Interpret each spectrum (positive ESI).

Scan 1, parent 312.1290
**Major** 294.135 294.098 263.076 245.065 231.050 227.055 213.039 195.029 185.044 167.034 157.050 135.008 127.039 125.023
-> Likely formula C11H18O9 ([M+NH4]+, ion C11H22NO9+). RT = 174 s.
Peaks: 125.023: C6H5O3+ | 127.039: C6H7O3+ | 157.050: C7H9O4+ | 167.034: C8H7O4+ | 185.044: C8H9O5+ | 195.029: C9H7O5+ | 213.039: C9H9O6+ (C2H13NO3 lost) | 227.055: C10H11O6+ (CH11NO3 lost) | 231.050: C9H11O7+ (C2H11NO2 lost) | 245.065: C10H13O7+ (CH9NO2 lost) | 263.076: C10H15O8+ (CH7NO lost)

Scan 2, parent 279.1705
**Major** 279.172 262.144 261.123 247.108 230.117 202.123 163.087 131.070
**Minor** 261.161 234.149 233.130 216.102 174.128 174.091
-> Composition C15H23N2O3+; not identified further. RT = 167 s.
Peaks: 131.070: C6H11O3+ | 163.087: C9H11N2O+ | 174.091: C11H12NO+ | 174.128: C12H16N+ | 202.123: C13H16NO+ (C2H7NO2 lost) | 216.102: C13H14NO2+ (C2H9NO lost) | 230.117: C14H16NO2+ (CH7NO lost) | 234.149: C14H20NO2+ (CH3NO lost) | 262.144: C15H20NO3+ (NH3 lost) | 279.172: C15H23N2O3+ (precursor)

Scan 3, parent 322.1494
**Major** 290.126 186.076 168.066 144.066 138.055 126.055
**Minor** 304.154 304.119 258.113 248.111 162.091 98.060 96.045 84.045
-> Likely formula C13H23NO8 ([M+H]+, ion C13H24NO8+). Class: Organooxygen compounds. RT = 189 s.
Possible structures for C13H23NO8 [M+H]+ (probability): COC(=O)C(C)OC1C(O)C(CO)OC(OC)C1NC(C)=O (30%) | CC(=O)NC1C(OCCCCC(=O)O)OC(CO)C(O)C1O (3%) | other (67%)
Peaks: 84.045: C4H6NO+ | 96.045: C5H6NO+ | 98.060: C5H8NO+ | 126.055: C6H8NO2+ | 138.055: C7H8NO2+ | 144.066: C6H10NO3+ | 162.091: C10H12NO+ | 168.066: C8H10NO3+ | 186.076: C8H12NO4+

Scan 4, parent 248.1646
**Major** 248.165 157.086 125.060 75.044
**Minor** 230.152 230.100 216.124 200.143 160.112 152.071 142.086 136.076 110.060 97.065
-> Composition C15H22NO2+; not identified further. RT = 166 s.
Peaks: 75.044: C3H7O2+ | 97.065: C6H9O+ | 110.060: C6H8NO+ | 125.060: C7H9O2+ | 136.076: C8H10NO+ | 142.086: C7H12NO2+ | 152.071: C8H10NO2+ (C7H12 lost) | 160.112: C11H14N+ (C4H8O2 lost) | 200.143: C14H18N+ (CH4O2 lost) | 248.165: C15H22NO2+ (precursor)

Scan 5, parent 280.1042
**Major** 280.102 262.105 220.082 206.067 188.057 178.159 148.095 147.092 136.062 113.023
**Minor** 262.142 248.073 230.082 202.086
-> Likely formula C11H13N5O4 ([M+H]+, ion C11H14N5O4+). Class: Carboxylic acids and derivatives. RT = 198 s.
Possible structures for C11H13N5O4 [M+H]+ (probability): COC(=O)CC(Nc1ncnc2nc[nH]c12)C(=O)OC (in silico) (17%) | other (83%)
Peaks: 113.023: C5H5O3+ | 136.062: C5H6N5+ | 147.092: C9H11N2+ | 188.057: C8H6N5O+ (C3H8O3 lost) | 206.067: C8H8N5O2+ (C3H6O2 lost) | 220.082: C9H10N5O2+ (C2H4O2 lost) | 280.102: C11H14N5O4+ (precursor)

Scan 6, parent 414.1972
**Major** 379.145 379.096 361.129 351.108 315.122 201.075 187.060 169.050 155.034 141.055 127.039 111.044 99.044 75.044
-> Likely formula C16H28O11 ([M+NH4]+, ion C16H32NO11+). RT = 197 s.
Peaks: 75.044: C3H7O2+ | 99.044: C5H7O2+ | 111.044: C6H7O2+ | 127.039: C6H7O3+ | 141.055: C7H9O3+ | 155.034: C7H7O4+ | 169.050: C8H9O4+ | 187.060: C8H11O5+ | 201.075: C9H13O5+

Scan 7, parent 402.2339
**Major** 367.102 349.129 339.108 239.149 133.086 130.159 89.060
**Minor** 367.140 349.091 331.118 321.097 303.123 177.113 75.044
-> Likely formula C16H32O10 ([M+NH4]+, ion C16H36NO10+). Class: Organooxygen compounds. RT = 184 s.
Peaks: 75.044: C3H7O2+ | 89.060: C4H9O2+ | 133.086: C6H13O3+ | 177.113: C8H17O4+ | 239.149: C10H23O6+

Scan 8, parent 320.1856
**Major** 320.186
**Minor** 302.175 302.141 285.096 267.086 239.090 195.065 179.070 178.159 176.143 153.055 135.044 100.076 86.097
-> Composition C18H26NO4+; not identified further. RT = 203 s.
Peaks: 86.097: C5H12N+ | 100.076: C5H10NO+ | 135.044: C8H7O2+ | 153.055: C8H9O3+ | 176.143: C12H18N+ | 178.159: C12H20N+ | 179.070: C10H11O3+ | 195.065: C10H11O4+ | 302.175: C18H24NO3+ (H2O lost) | 320.186: C18H26NO4+ (precursor)

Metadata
Source given for the study: environmental samples
Acquired on: Q Exactive
Preparation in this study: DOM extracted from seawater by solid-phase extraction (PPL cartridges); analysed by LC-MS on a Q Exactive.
Material: coral reef seawater dissolved organic matter
Setting: coral reef
Extract: solid-phase extraction (PPL)
Method: Q Exactive LC-MS
Dataset: DOM - Curacao Coral Reef
MassIVE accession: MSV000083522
